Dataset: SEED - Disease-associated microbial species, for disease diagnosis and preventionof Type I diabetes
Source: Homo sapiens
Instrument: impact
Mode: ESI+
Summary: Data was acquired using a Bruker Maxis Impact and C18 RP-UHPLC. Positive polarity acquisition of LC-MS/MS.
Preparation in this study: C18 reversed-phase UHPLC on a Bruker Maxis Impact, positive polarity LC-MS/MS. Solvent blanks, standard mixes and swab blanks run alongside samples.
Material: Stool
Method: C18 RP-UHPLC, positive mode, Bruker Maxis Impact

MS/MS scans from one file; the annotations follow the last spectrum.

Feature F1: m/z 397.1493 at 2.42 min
114.0675	4
120.0819	8
123.0452	3
129.1031	6
136.0790	3
137.0612	3
149.0602	5	C9H9O2+
153.0530	3
167.0710	100	C9H11O3+
168.0766	11
180.9989	4
185.0443	4
209.0806	5
213.0915	4
213.1123	3
215.0242	5
219.0627	6	C10H12NaO4+
234.0886	26
235.0950	24	C11H16NaO4+
269.0656	4
301.1160	5
313.1101	4
333.1278	3
367.1335	3
379.2191	3
395.1686	4
395.2252	5
397.1498	78	C17H26NaO9+ (precursor)
Feature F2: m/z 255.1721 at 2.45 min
105.0337	6	C7H5O+
107.0607	12	C6H7N2+
108.0683	19
109.0737	4
121.0763	11	C7H9N2+
122.0827	3
125.0711	2
126.0777	4
135.0920	3
137.0598	3
148.0970	2
149.1064	3
163.0786	3
191.1552	45	C12H19N2+ (loss of CH2O2 + H2O)
192.1578	3
209.1662	4	C12H21N2O+ (loss of CH2O2)
219.1509	100	C13H19N2O+ (loss of 2 H2O)
220.1539	11
221.1684	2
234.9544	4
237.1613	71	C13H21N2O2+ (loss of H2O)
238.1662	7
239.1767	3
255.1726	67	C13H23N2O3+ (precursor)
Feature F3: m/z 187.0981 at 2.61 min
67.0551	15	C5H7+
77.0403	7	C6H5+
79.0544	28	C6H7+
80.0600	9
81.0709	42	C6H9+
84.0815	5
89.0378	5	C7H5+ (loss of C2H10O4)
93.0704	6	C7H9+ (loss of C2H6O4)
95.0863	100	C7H11+ (loss of C2H4O4)
96.0897	7
105.0461	7
105.0696	24	C8H9+ (loss of CH6O4)
107.0843	4	C8H11+ (loss of CH4O4)
108.0443	5
109.0676	4
111.0830	4
123.0811	78	C8H11O+ (loss of CH2O2 + H2O)
124.0856	8
125.0611	4	C7H9O2+ (loss of C2H6O2)
128.0613	5
140.1077	16
145.0310	7
151.0740	5	C9H11O2+ (loss of 2 H2O)
158.0983	11
159.0864	4
168.1029	13
170.0968	4
174.9856	7
Feature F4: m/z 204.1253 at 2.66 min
67.0546	4	C5H7+
79.0551	19	C6H7+
81.0706	21	C6H9+
84.0440	2
91.0549	4	C7H7+
93.0714	6	C7H9+
95.0507	3
95.0860	90	C7H11+
96.0904	6
99.0273	8
99.0821	2
105.0456	3
105.0715	29	C8H9+ (loss of CH9NO4)
106.0727	2
107.0872	2
121.0921	3
123.0812	100	C8H11O+ (loss of CH7NO3)
124.0856	3
125.0618	2
133.0661	2
141.0917	7	C8H13O2+ (loss of CH5NO2)
144.0816	3
145.0336	12
145.0889	4
148.0786	5
151.0764	17	C9H11O2+ (loss of 2 H2O + NH3)
162.0598	4
169.0862	3
Feature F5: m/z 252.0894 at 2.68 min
89.0395	9	C7H5+
117.0344	39	C8H5O+
118.0373	3
134.0375	7
135.0450	2
145.0298	100	C9H5O2+
146.0333	8
149.0611	33	C9H9O2+
150.0657	3
177.0563	70	C10H9O3+ (loss of C2H5NO2)
178.0594	4
Feature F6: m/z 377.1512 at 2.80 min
93.0704	2
99.0451	2
107.0866	2
114.0689	3
120.0819	5	C8H10N+
123.0832	2
137.0598	4
141.0197	4	C6H5O4+
149.0587	3
149.0970	3
151.1138	2
165.0927	4
167.1067	3
172.0896	19
181.0881	8	C10H13O3+
198.0678	4
200.0847	6
216.0801	10	C16H10N+
217.0842	2
243.0908	100	C12H11N4O2+ (*n1c2nc(=O)[nH]c(=O)c-2nc2cc(C)c(C)cc21)
244.0941	12
359.1411	5
377.1508	39
Feature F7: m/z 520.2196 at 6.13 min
99.0443	3
105.0333	10	C7H5O+
149.0598	100	C9H9O2+
150.0631	10
193.0865	7	C11H13O3+
337.1296	4
Feature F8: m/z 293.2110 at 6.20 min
79.0555	6	C6H7+
81.0323	5	C5H5O+
81.0700	6	C6H9+
91.0538	4	C7H7+
93.0683	4	C7H9+
95.0490	23	C6H7O+
95.0844	7	C7H11+
97.0655	4	C6H9O+
105.0706	10	C8H9+
107.0848	6	C8H11+
109.1008	7	C8H13+
119.0846	9	C9H11+
121.1005	7	C9H13+
123.0809	6	C8H11O+
131.0845	5	C10H11+
133.1002	4
135.1161	4
145.1024	9	C11H13+
147.0805	4	C10H11O+
149.0972	7	C10H13O+
151.1118	100	C10H15O+
152.1135	6
163.1116	6	C11H15O+
165.1273	5	C11H17O+
180.1428	5
223.1353	5	C13H19O3+ (loss of C5H10)
278.2121	11
293.2133	11	C18H29O3+ (precursor)
Feature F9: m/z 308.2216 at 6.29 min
91.0532	6	C7H7+
99.0788	5	C6H11O+
107.0828	5
109.1010	6	C8H13+
121.0648	9	C8H9O+
122.0595	10	C7H8NO+
123.0789	5	C8H11O+
135.0795	6	C9H11O+
135.1171	6	C10H15+
138.1271	9	C9H16N+
149.0949	7	C10H13O+
152.1078	8	C9H14NO+
153.0900	8	C9H13O2+
163.0763	8	C10H11O2+
164.1069	100	C10H14NO+
165.1121	12
178.1227	12	C11H16NO+
191.1055	6	C12H15O2+
192.1388	96	C12H18NO+
193.1420	12
195.1380	5	C12H19O2+
207.1398	9	C13H19O2+
210.1481	6	C12H20NO2+ (loss of C6H10O)
262.2175	7	C17H28NO+ (loss of CH2O2)
263.2188	6
288.1947	11
290.2104	21	C18H28NO2+ (loss of H2O)
293.2078	5
Feature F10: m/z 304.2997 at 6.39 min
91.0539	91	C7H7+
92.0573	6
105.0337	3
212.2368	100	C14H30N+ (loss of C7H8)
213.2402	12
288.1952	2
304.2994	75	C21H38N+ (precursor)
Feature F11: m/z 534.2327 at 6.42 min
105.0331	8	C7H5O+
113.0588	3
149.0592	100	C9H9O2+
150.0627	10
193.0854	10	C11H13O3+
351.1428	3
531.3644	3
Feature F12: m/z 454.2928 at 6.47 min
89.0591	10	C4H9O2+
93.0685	12	C7H9+
95.0860	18	C7H11+
98.9836	43	H4O4P+
107.0840	15	C8H11+
109.0635	10	C7H9O+
109.0995	9	C8H13+
121.0999	13	C9H13+
123.0801	11	C8H11O+
125.0960	10	C8H13O+
133.0833	13
133.0998	10	C10H13+
135.1166	18	C10H15+
137.0941	10
155.0096	19	C3H8O5P+
163.1117	12	C11H15O+
173.0203	12	C3H10O6P+
181.0828	8
282.2766	17	C18H36NO+
313.2733	100	C19H37O3+
314.2769	17
366.2603	13
369.1900	9
451.2328	13
451.2707	19
452.2356	12
452.2691	13
452.3466	9
Feature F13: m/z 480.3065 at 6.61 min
81.0686	13	C6H9+
95.0858	19	C7H11+
97.1009	8	C7H13+
107.0835	13
109.1008	19	C8H13+
121.0994	8
123.1141	9
125.0944	14	C8H13O+
131.0847	9	C10H11+
139.1093	8
147.1158	16	C11H15+
149.0571	8
159.1166	10	C12H15+
189.1255	8	C13H17O+
195.1010	8	C11H15O3+
227.1988	35	C14H27O2+
279.1576	9
308.2925	18	C20H38NO+
313.2709	8	C19H37O3+
339.2882	100	C21H39O3+
340.2923	26
345.2037	8	C14H34O7P+
443.3579	14
445.2961	8
460.3045	14
477.2770	21
477.3140	19
478.3148	81
Feature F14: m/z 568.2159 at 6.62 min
105.0328	8	C7H5O+
149.0588	100	C9H9O2+
150.0623	10
193.0851	11	C11H13O3+
Feature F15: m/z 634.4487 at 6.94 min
85.1038	9
87.0468	11
89.0624	53
102.0707	9
121.0681	30
124.0848	9
131.0745	10
133.0899	100
134.0932	8
144.0814	11
147.0849	18
149.1005	10
155.1046	10
165.0961	22
166.0965	11
175.1024	8
177.1178	51
209.1237	9
221.1458	15
247.2135	71
248.2168	14
273.2301	8
291.2413	53
292.2445	12
337.2161	20	C23H29O2+
407.2172	10
451.2456	10
495.2722	7

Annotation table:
F1 (397.1493): C17H26NaO9+; most likely C17H26O9 as [M+Na]+. No structure assigned.
Chance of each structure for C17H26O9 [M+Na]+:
- Dihydrosyringin, COc1cc(CCCO)cc(OC)c1OC1OC(CO)C(O)C(O)C1O (41%)
- something else (59%)
F2 (255.1721): C13H23N2O3+; most likely C13H22N2O3 as [M+H]+. No structure assigned.
F3 (187.0981): C9H15O4+; most likely C9H14O4 as [M+H]+. No structure assigned.
F4 (204.1253): C9H18NO4+; most likely C9H14O4 as [M+NH4]+. No structure assigned.
F5 (252.0894): The ion is C12H14NO5+.
F6 (377.1512): Best structure, with high confidence: Riboflavin, Cc1cc2nc3c(=O)[nH]c(=O)nc-3n(CC(O)C(O)C(O)CO)c2cc1C (C17H20N4O6, [M+H]+). Class: Pteridines and derivatives.
Chance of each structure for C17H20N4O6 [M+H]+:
- Riboflavin, Cc1cc2nc3c(=O)[nH]c(=O)nc-3n(CC(O)C(O)C(O)CO)c2cc1C (91%)
- something else (9%)
F7 (520.2196): C26H34NO10+; most likely C26H30O10 as [M+NH4]+. No structure assigned.
Chance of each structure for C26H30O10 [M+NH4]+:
- O=C(CCC(=O)OCCOCCOC(=O)c1ccccc1)OCCOCCOC(=O)c1ccccc1 (in silico) (23%)
- something else (77%)
F8 (293.2110): The ion is C18H29O3+.
F9 (308.2216): The ion is C18H30NO3+.
F10 (304.2997): Benzododecinium, CCCCCCCCCCCC[N+](C)(C)Cc1ccccc1 or a close isomer (C21H38N, [M]+).
Chance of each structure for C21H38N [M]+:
- Benzododecinium, CCCCCCCCCCCC[N+](C)(C)Cc1ccccc1 (96%)
- something else (4%)
F11 (534.2327): C27H36NO10+; most likely C27H32O10 as [M+NH4]+. No structure assigned.
Chance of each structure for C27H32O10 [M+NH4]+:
- O=C(CCCC(=O)OCCOCCOC(=O)c1ccccc1)OCCOCCOC(=O)c1ccccc1 (in silico) (17%)
- CC(CC(=O)OCCOCCOC(=O)c1ccccc1)C(=O)OCCOCCOC(=O)c1ccccc1 (in silico) (3%)
- something else (80%)
F12 (454.2928): Fragments are those of a lysophosphatidylethanolamine. Mass fits LPE 16:0, C21H44NO7P, as [M+H]+.
F13 (480.3065): [M+H]+ of LPE 18:1, C23H46NO7P (rule-based lipid annotation).
F14 (568.2159): C30H34NO10+; most likely C30H30O10 as [M+NH4]+. No structure assigned.
Chance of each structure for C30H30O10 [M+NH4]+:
- O=C(OCCOCCOC(=O)c1ccccc1C(=O)OCCOCCOC(=O)c1ccccc1)c1ccccc1 (in silico) (19%)
- something else (81%)
F15 (634.4487): The ion is C33H64NO10+.
